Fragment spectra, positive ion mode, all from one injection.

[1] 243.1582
{"ions": [[59.0498, 100, "C3H7O+"], [107.0857, 24, "C8H11+"], [71.0497, 17, "C4H7O+"], [181.0491, 16], [141.0909, 11, "C8H13O2+"], [109.0649, 10, "C7H9O+"], [125.0959, 9, "C8H13O+"], [133.1012, 8, "C10H13+"], [93.0701, 8, "C7H9+"], [109.1010, 8, "C8H13+"], [99.0445, 7, "C5H7O2+"], [143.1064, 7, "C8H15O2+"], [121.1016, 6, "C9H13+"], [111.0806, 6, "C7H11O+"], [95.0860, 6, "C7H11+"], [203.0588, 6], [207.1391, 6], [83.0860, 6, "C6H11+"]]}
Annotation: The ion is C13H23O4+. Observed at 7.6 min.

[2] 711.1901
{"ions": [[127.0387, 100, "C6H7O3+"], [139.0385, 76, "C7H7O3+"], [247.0588, 57, "C13H11O5+"], [123.0438, 45, "C7H7O2+"], [287.0536, 44, "C15H11O6+"], [163.0381, 39, "C9H7O3+"], [271.0587, 36, "C15H11O5+"], [275.0538, 28, "C14H11O6+"], [291.0864, 21, "C15H15O6+"], [135.0437, 21, "C8H7O2+"], [259.0595, 19, "C14H11O5+"], [301.0696, 19, "C16H13O6+"], [409.0899, 19, "C22H17O8+"], [165.0543, 18, "C9H9O3+"], [151.0388, 10, "C8H7O3+"], [283.0593, 7, "C16H11O5+"], [229.0491, 7, "C13H9O4+"], [233.0437, 7, "C12H9O5+"]]}
Annotation: Likely formula C35H34O16 ([M+H]+, ion C35H35O16+). Class: Flavonoids. Observed at 7.2 min.
Possible structures for C35H34O16 [M+H]+ (probability): Oc1cc(O)c2c(c1)OC(c1ccc(O)c(O)c1)C(OC1OCC(O)C(O)C1O)C2c1c(O)cc(O)c2c1OC(c1ccc(O)c(O)c1)C(O)C2 (in silico) 16%; Oc1cc(O)c2c(c1)OC(c1ccc(O)c(O)c1)C(O)C2c1c(OC2OCC(O)C(O)C2O)cc(O)c2c1OC(c1ccc(O)c(O)c1)C(O)C2 6%; none of these 78%

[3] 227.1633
{"ions": [[109.1011, 100, "C8H13+"], [151.1112, 46, "C10H15O+ (loss of C3H8O2)"], [123.0802, 35, "C8H11O+"], [209.1528, 23, "C13H21O2+ (loss of H2O)"], [125.0958, 19, "C8H13O+"], [99.0440, 16, "C5H7O2+"], [99.0804, 15, "C6H11O+"], [133.1008, 15, "C10H13+ (loss of C3H10O3)"], [127.1114, 13, "C8H15O+"], [191.1422, 12, "C13H19O+ (loss of 2 H2O)"], [149.1319, 12, "C11H17+ (loss of C2H6O3)"], [173.1318, 12, "C13H17+ (loss of 3 H2O)"], [71.0497, 10, "C4H7O+"], [93.0702, 9, "C7H9+"], [121.1009, 8, "C9H13+"], [95.0855, 8, "C7H11+"], [107.0852, 7, "C8H11+"], [169.1225, 7, "C10H17O2+ (loss of C3H6O)"]]}
Annotation: Likely formula C13H22O3 ([M+H]+, ion C13H23O3+). Observed at 7.7 min.
Possible structures for C13H22O3 [M+H]+ (probability): 6,6-dimethyl-2,5,10-undecanetrione, CC(=O)CCCC(C)(C)C(=O)CCC(C)=O 19%; none of these 81%

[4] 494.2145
{"ions": [[162.0216, 100, "C5H8NO3S+"], [169.1218, 37, "C10H17O2+"], [144.0110, 28, "C5H6NO2S+"], [151.1113, 25, "C10H15O+"], [133.1009, 25, "C10H13+"], [116.0165, 25, "C4H6NOS+"], [245.1189, 22], [85.0652, 15, "C5H9O+"], [227.1091, 15, "C12H19O2S+"], [71.0497, 12, "C4H7O+"], [419.1824, 8, "C18H31N2O7S+ (loss of C2H5NO2)"], [244.1362, 3]]}
Annotation: Likely formula C20H35N3O9S ([M+H]+, ion C20H36N3O9S+). Observed at 7.4 min.
Possible structures for C20H35N3O9S [M+H]+ (probability): NC(CCC(=O)NC(CSC(CCCCCCCO)CC(=O)O)C(=O)NCC(=O)O)C(=O)O (in silico) 18%; none of these 82%

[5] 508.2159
{"ions": [[311.1267, 100, "C19H19O4+"], [237.0904, 56, "C16H13O2+"], [293.1152, 35], [275.1063, 30, "C19H15O2+"], [312.1311, 19], [225.0911, 17, "C15H13O2+"], [249.0905, 14, "C17H13O2+"], [211.0757, 12, "C14H11O2+"], [241.0865, 11, "C15H13O3+"], [89.0601, 6, "C4H9O2+"], [265.1229, 6, "C18H17O2+"], [85.0286, 4, "C4H5O2+"], [276.1121, 4], [238.0942, 3], [400.9062, 3]]}
Annotation: Likely formula C25H30O10 ([M+NH4]+, ion C25H34NO10+). Class: Diarylheptanoids. Observed at 7.7 min.

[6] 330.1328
{"ions": [[98.9843, 100], [91.0544, 97, "C7H7+"], [149.0229, 60, "C8H5O3+"], [313.1070, 27, "C13H22NaO5S+ (loss of NH3)"], [209.1147, 26, "C10H18NaO3+"], [285.1127, 25, "C12H22NaO4S+ (loss of CH3NO)"], [114.0913, 15, "C6H12NO+"], [330.1297, 7], [150.0683, 4], [224.0584, 4], [161.9964, 4], [141.8261, 4], [70.0657, 4], [158.0435, 3]]}
Annotation: Likely formula C13H25NO5S ([M+Na]+, ion C13H25NNaO5S+). Class: Carboxylic acids and derivatives. This ion alone may not settle the call. Observed at 7.2 min.

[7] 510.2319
{"ions": [[277.1213, 100, "C19H17O2+"], [295.1314, 76], [253.0848, 44, "C16H13O3+"], [219.1007, 39, "C13H15O3+"], [237.0898, 31, "C16H13O2+"], [211.0748, 28, "C14H11O2+"], [181.0497, 20, "C9H9O4+"], [253.1221, 17, "C17H17O2+"], [267.1565, 17], [278.1247, 14], [235.0750, 13, "C16H11O2+"], [249.0912, 12, "C17H13O2+"], [296.1350, 11], [259.1122, 11, "C19H15O+"], [225.0915, 5, "C15H13O2+"], [199.0740, 5, "C13H11O2+"], [89.0599, 5, "C4H9O2+"], [85.0287, 5, "C4H5O2+"]]}
Annotation: Likely formula C25H32O10 ([M+NH4]+, ion C25H36NO10+). Observed at 7.7 min.

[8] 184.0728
{"ions": [[184.0729, 100, "C5H15NO4P+ precursor"], [86.0967, 33, "C5H12N+ (loss of H3PO4)"], [84.9600, 28], [124.9996, 18, "C2H6O4P+ (loss of C3H9N)"], [69.0340, 13, "C4H5O+"], [125.9859, 7], [60.0814, 5, "C3H10N+"], [117.9798, 4], [83.0495, 4, "C5H7O+"], [104.1069, 3, "C5H14NO+ (loss of HPO3)"], [85.0289, 3], [105.0335, 3], [102.9702, 3], [99.9692, 2], [113.9636, 2], [123.1166, 2], [143.9965, 2], [98.9844, 2, "H4O4P+ (loss of C5H11N)"]]}
Annotation: The ion is C5H15NO4P+. Observed at 1.4 min.

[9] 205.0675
{"ions": [[85.0287, 100, "C4H5O2+"], [205.0676, 70, "C6H14NaO6+ precursor"], [60.0814, 14], [145.0488, 7, "C6H9O4+ (loss of H5NaO2)"], [86.0320, 7], [149.0227, 6], [144.1014, 4]]}
Annotation: [M+Na]+ of C6H14O6: Mannitol, OCC(O)C(O)C(O)C(O)CO, or an isomer much like it. Observed at 1.4 min.
Possible structures for C6H14O6 [M+Na]+ (probability): Mannitol, OCC(O)C(O)C(O)C(O)CO 93%; none of these 7%

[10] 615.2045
{"ions": [[181.0490, 100, "C9H9O4+"], [167.0693, 19, "C9H11O3+"], [249.1118, 13, "C14H17O4+"], [233.1173, 12, "C14H17O3+"], [187.0753, 5, "C12H11O2+"], [233.0807, 4, "C13H13O4+"], [151.0392, 4, "C8H7O3+"], [217.1212, 4, "C14H17O2+"], [219.1021, 4], [291.6840, 4], [81.0340, 3], [199.0596, 3]]}
Annotation: The ion is C31H35O13+. Observed at 7.7 min.

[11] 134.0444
{"ions": [[74.0241, 100, "C2H4NO2+ (loss of C2H4O2)"], [88.0396, 69, "C3H6NO2+ (loss of CH2O2)"], [73.0653, 22], [70.0292, 9, "C3H4NO+ (loss of CH2O2 + H2O)"], [134.0443, 7, "C4H8NO4+ precursor"], [116.0343, 5, "C4H6NO3+ (loss of H2O)"], [89.0598, 5], [56.9654, 4], [69.0340, 3], [107.0492, 3]]}
Annotation: The ion is C4H8NO4+. Observed at 1.5 min.

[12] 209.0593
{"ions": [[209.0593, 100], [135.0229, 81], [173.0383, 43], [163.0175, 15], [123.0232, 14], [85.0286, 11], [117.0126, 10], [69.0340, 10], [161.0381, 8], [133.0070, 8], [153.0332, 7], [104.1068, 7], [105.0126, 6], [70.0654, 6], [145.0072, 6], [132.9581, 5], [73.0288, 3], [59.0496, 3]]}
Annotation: Level 4: C14H9O2+. Observed at 1.5 min.

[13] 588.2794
{"ions": [[209.1164, 100, "C12H17O3+"], [181.1215, 88, "C11H17O2+"], [227.1270, 79, "C12H19O4+"], [163.1112, 57, "C11H15O+"], [191.1062, 41, "C12H15O2+"], [121.1015, 21, "C9H13+"], [189.0908, 21, "C12H13O2+"], [207.1009, 18, "C12H15O3+"], [167.0694, 10, "C9H11O3+"], [85.0289, 9, "C4H5O2+"], [263.1487, 9, "C12H23O6+"], [167.1058, 7, "C10H15O2+"], [107.0855, 7, "C8H11+"], [129.1023, 7], [552.6569, 7], [269.1810, 6], [221.0174, 6], [181.0844, 5]]}
Annotation: The ion is C24H46NO15+. Observed at 7.3 min.

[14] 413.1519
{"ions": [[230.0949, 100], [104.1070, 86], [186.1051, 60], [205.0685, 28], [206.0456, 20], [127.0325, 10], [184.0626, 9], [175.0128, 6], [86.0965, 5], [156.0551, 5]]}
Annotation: Unassigned. Observed at 1.6 min.

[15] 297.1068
{"ions": [[136.0752, 100, "C8H10NO+"], [165.0540, 66, "C9H9O3+"], [251.1017, 48, "C12H15N2O4+ (loss of CH2O2)"], [70.0293, 47, "C3H4NO+"], [182.0805, 39, "C9H12NO3+"], [149.0229, 14, "C8H5O3+"], [147.0436, 11, "C9H7O2+"], [205.0970, 6, "C11H13N2O2+ (loss of C2H4O4)"], [74.0240, 6, "C2H4NO2+"], [119.0483, 4, "C8H7O+"], [250.8798, 3], [164.0930, 3]]}
Annotation: The ion is C13H17N2O6+. Observed at 2.4 min.

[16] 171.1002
{"ions": [[69.0704, 100, "C5H9+"], [107.0855, 48, "C8H11+ (loss of CH2O2 + H2O)"], [171.0991, 43], [125.0959, 38, "C8H13O+ (loss of CH2O2)"], [93.0700, 36, "C7H9+ (loss of C2H6O3)"], [83.0859, 32, "C6H11+ (loss of C3H4O3)"], [153.1273, 32], [111.0805, 30, "C7H11O+ (loss of C2H4O2)"], [135.1168, 29], [95.0858, 27, "C7H11+ (loss of C2H4O3)"], [130.9664, 26], [155.0102, 26], [153.0912, 25, "C9H13O2+ (loss of H2O)"], [109.1012, 25, "C8H13+ (loss of CH2O3)"], [97.0651, 24, "C6H9O+ (loss of C3H6O2)"], [89.0713, 20], [99.0444, 18, "C5H7O2+ (loss of C4H8O)"], [152.9397, 12]]}
Annotation: Likely formula C9H14O3 ([M+H]+, ion C9H15O3+). Observed at 2.6 min.
Possible structures for C9H14O3 [M+H]+ (probability): 4-hydroxybut-2-enyl 2-methylbut-2-enoate, CC=C(C)C(=O)OCC=CCO 19%; Myrotheciumone A, CC1C2CC(=O)OC2CC1(C)O 5%; none of these 76%

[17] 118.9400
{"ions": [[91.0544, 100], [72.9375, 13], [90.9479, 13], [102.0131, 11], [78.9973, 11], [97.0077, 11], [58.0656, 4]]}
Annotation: Unassigned. Observed at 5.7 min.

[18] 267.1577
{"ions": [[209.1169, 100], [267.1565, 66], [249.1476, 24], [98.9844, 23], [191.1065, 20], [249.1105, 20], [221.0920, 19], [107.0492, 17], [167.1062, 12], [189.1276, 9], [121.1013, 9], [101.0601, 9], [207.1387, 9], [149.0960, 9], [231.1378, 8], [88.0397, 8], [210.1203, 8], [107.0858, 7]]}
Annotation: Unknown. Observed at 7.8 min.

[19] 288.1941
{"ions": [[119.0855, 100, "C9H11+"], [135.0801, 26, "C9H11O+"], [107.0492, 24, "C7H7O+"], [95.0493, 14, "C6H7O+"], [91.0545, 11, "C7H7+"], [69.0703, 9, "C5H9+"], [111.1166, 7, "C8H15+"], [120.0886, 4]]}
Annotation: Likely formula C18H22O2 ([M+NH4]+, ion C18H26NO2+). Observed at 5.0 min.
Possible structures for C18H22O2 [M+NH4]+ (probability): Dicumyl peroxide, CC(C)(OOC(C)(C)c1ccccc1)c1ccccc1 10%; none of these 90%

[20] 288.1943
{"ions": [[119.0854, 100, "C9H11+"], [135.0800, 29, "C9H11O+"], [107.0491, 29, "C7H7O+"], [95.0493, 16, "C6H7O+"], [69.0703, 9, "C5H9+"], [111.1169, 8, "C8H15+"], [91.0542, 6, "C7H7+"], [98.9845, 4], [120.0885, 4]]}
Annotation: Likely formula C18H22O2 ([M+NH4]+, ion C18H26NO2+). Observed at 2.6 min.
Possible structures for C18H22O2 [M+NH4]+ (probability): Dicumyl peroxide, CC(C)(OOC(C)(C)c1ccccc1)c1ccccc1 10%; none of these 90%

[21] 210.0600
{"ions": [[129.0180, 100, "C5H5O4+ (loss of CH7NO3)"], [139.0022, 42], [157.0127, 36, "C6H5O5+ (loss of 2 H2O + NH3)"], [111.0077, 21, "C5H3O3+ (loss of CH9NO4)"], [146.9732, 20], [147.0284, 17, "C5H7O5+ (loss of CH5NO2)"], [164.9843, 17], [149.0593, 14], [135.0227, 13], [163.0169, 12], [59.0498, 11, "C3H7O+"], [133.9661, 10], [175.0236, 9, "C6H7O6+ (loss of H2O + NH3)"], [118.9430, 8], [105.0338, 8], [173.0394, 7], [117.9712, 7], [115.9558, 7]]}
Annotation: Likely formula C6H8O7 ([M+NH4]+, ion C6H12NO7+). Observed at 2.1 min.
Possible structures for C6H8O7 [M+NH4]+ (probability): Citric acid, O=C(O)CC(O)(CC(=O)O)C(=O)O 48%; 2-(dioxiran-3-ylmethyl)-2-hydroxybutanedioic acid, O=C(O)CC(O)(CC1OO1)C(=O)O 4%; 2-[(3R)-3,5,5-trihydroxy-2-oxooxolan-3-yl]acetic acid, O=C(O)CC1(O)CC(O)(O)OC1=O 3%; none of these 45%

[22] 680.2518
{"ions": [[181.0489, 100, "C9H9O4+"], [137.0592, 20, "C8H9O2+"], [325.0892, 10], [151.0383, 8, "C8H7O3+"], [199.0595, 7, "C9H11O5+"], [155.0697, 4, "C8H11O3+"], [182.0527, 4]]}
Annotation: Likely formula C32H38O15 ([M+NH4]+, ion C32H42NO15+). Observed at 7.6 min.

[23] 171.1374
{"ions": [[69.0704, 100, "C5H9+"], [131.0012, 72], [125.0959, 51, "C8H13O+ (loss of C2H6O)"], [153.1270, 49, "C10H17O+ (loss of H2O)"], [107.0855, 44, "C8H11+ (loss of C2H8O2)"], [93.0701, 43, "C7H9+ (loss of C3H10O2)"], [171.1363, 42, "C10H19O2+ precursor"], [149.0118, 41], [135.1165, 41, "C10H15+ (loss of 2 H2O)"], [84.9598, 37], [95.0858, 35, "C7H11+ (loss of C3H8O2)"], [153.0908, 35], [83.0858, 34, "C6H11+ (loss of C4H8O2)"], [130.0496, 33], [109.1014, 29, "C8H13+ (loss of C2H6O2)"], [97.0651, 27, "C6H9O+ (loss of C4H10O)"], [111.0806, 27, "C7H11O+ (loss of C3H8O)"], [81.0703, 26, "C6H9+ (loss of C4H10O2)"]]}
Annotation: Likely formula C10H18O2 ([M+H]+, ion C10H19O2+). Observed at 1.7 min.
Possible structures for C10H18O2 [M+H]+ (probability): Citronellic acid, CC(C)=CCCC(C)CC(=O)O 9%; 1,5-dimethyl-4-hexenyl acetate, CC(=O)OC(C)CCC=C(C)C 4%; 2-Octenyl acetate, CCCCCC=CCOC(C)=O 4%; Allyl heptanoate, C=CCOC(=O)CCCCCC 3%; none of these 80%

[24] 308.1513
{"ions": [[151.1113, 100, "C10H15O+"], [169.1217, 98, "C10H17O2+"], [133.1008, 93, "C10H13+"], [85.0651, 75, "C5H9O+"], [71.0496, 66, "C4H7O+"], [109.1012, 25, "C8H13+"], [91.0543, 16, "C7H7+"], [67.0548, 14, "C5H7+"], [107.0856, 14, "C8H11+"], [139.1115, 10, "C9H15O+"], [81.0703, 9, "C6H9+"], [122.0270, 9, "C3H8NO2S+"], [123.1168, 8, "C9H15+"], [105.0701, 8, "C8H9+"], [152.1150, 7], [93.0702, 7, "C7H9+"], [170.1255, 7], [291.1255, 6, "C13H23O5S+ (loss of NH3)"]]}
Annotation: The ion is C13H26NO5S+. Observed at 7.2 min.

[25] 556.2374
{"ions": [[181.0847, 100, "C10H13O3+"], [175.0745, 97, "C11H11O2+"], [235.0954, 91, "C13H15O4+"], [347.1480, 64, "C19H23O6+"], [167.0697, 63, "C9H11O3+"], [329.1363, 51, "C19H21O5+"], [301.1063, 39, "C17H17O5+"], [193.0851, 13, "C11H13O3+"], [303.1219, 9, "C17H19O5+"], [113.9362, 8], [271.0965, 7, "C16H15O4+"], [377.3968, 7], [366.8559, 7], [297.1093, 7], [505.9562, 7], [504.2429, 7], [123.0440, 6, "C7H7O2+"], [161.0598, 6, "C10H9O2+"]]}
Annotation: Likely formula C26H34O12 ([M+NH4]+, ion C26H38NO12+). Class: 2-arylbenzofuran flavonoids. Observed at 7.3 min.

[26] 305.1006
{"ions": [[69.0704, 100, "C5H9+"], [111.1168, 94], [139.0388, 24, "C7H7O3+"], [137.0592, 17, "C8H9O2+"], [112.1199, 6], [70.0737, 5], [253.8803, 5], [83.0857, 5, "C6H11+"], [90.0271, 4], [72.0811, 3], [283.0330, 3]]}
Annotation: Likely formula C16H16O6 ([M+H]+, ion C16H17O6+). Observed at 7.5 min.
Possible structures for C16H16O6 [M+H]+ (probability): Symplocosidin, COc1cc(C2Oc3cc(O)cc(O)c3CC2O)ccc1O 35%; 4'-O-Methylcatechin, COc1ccc(C2Oc3cc(O)cc(O)c3CC2O)cc1O 10%; none of these 55%

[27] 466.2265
{"ions": [[213.1113, 100, "C11H17O4+"], [167.0699, 74, "C9H11O3+"], [195.1011, 63, "C11H15O3+"], [163.0745, 58, "C10H11O2+"], [211.0958, 28, "C11H15O4+"], [139.0391, 9, "C7H7O3+"], [214.1144, 5], [330.8748, 5], [88.9472, 5], [72.0814, 4], [75.9847, 4], [58.9107, 4]]}
Annotation: Likely formula C20H32O11 ([M+NH4]+, ion C20H36NO11+). Observed at 7.1 min.
Possible structures for C20H32O11 [M+NH4]+ (probability): COc1cc(CCCO)cc(OC)c1OC(CO)COC1OC(CO)C(O)C(O)C1O (in silico) 14%; COc1cc(OC(CO)COC2OC(CO)C(O)C(O)C2O)c(OC)cc1CCCO 6%; none of these 80%

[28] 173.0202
{"ions": [[98.9843, 100, "H4O4P+ (loss of C3H6O2)"], [131.9295, 18], [109.1012, 8], [67.0548, 6], [149.9402, 4], [132.0034, 4], [95.0857, 4], [90.9035, 4], [155.0700, 4]]}
Annotation: Likely formula C3H9O6P ([M+H]+, ion C3H10O6P+). Observed at 2.7 min.
Possible structures for C3H9O6P [M+H]+ (probability): Glycerol 3-phosphate, O=P(O)(O)OCC(O)CO 38%; Glycerol 2-phosphate, O=P(O)(O)OC(CO)CO 11%; 1,2-dihydroxypropyl dihydrogen phosphate, CC(O)C(O)OP(=O)(O)O 5%; 1,1-dihydroxypropan-2-yl dihydrogen phosphate, CC(OP(=O)(O)O)C(O)O 4%; none of these 42%

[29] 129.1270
{"ions": [[69.0703, 100, "C5H9+ (loss of C3H8O)"], [83.0858, 76, "C6H11+ (loss of C2H6O)"], [55.0549, 72, "C4H7+ (loss of C4H10O)"], [71.0496, 63, "C4H7O+ (loss of C4H10)"], [88.0758, 41], [111.0803, 39], [73.0652, 22, "C4H9O+ (loss of C4H8)"], [59.0496, 21, "C3H7O+ (loss of C5H10)"], [111.1170, 17, "C8H15+ (loss of H2O)"], [101.0600, 13], [83.0494, 7], [93.0699, 7], [70.9422, 6], [111.0443, 6], [111.9685, 6], [84.0448, 5], [55.0184, 5], [97.0077, 5]]}
Annotation: Likely formula C8H16O ([M+H]+, ion C8H17O+). Observed at 4.3 min.
Possible structures for C8H16O [M+H]+ (probability): 1-Octen-3-ol, C=CC(O)CCCCC 10%; 3,4-dimethylhexanal, CCC(C)C(C)CC=O 3%; none of these 87%

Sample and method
The study covers: Bacteria, Fungi
Acquired on: Q Exactive Plus
Material: building material coupon swab
Setting: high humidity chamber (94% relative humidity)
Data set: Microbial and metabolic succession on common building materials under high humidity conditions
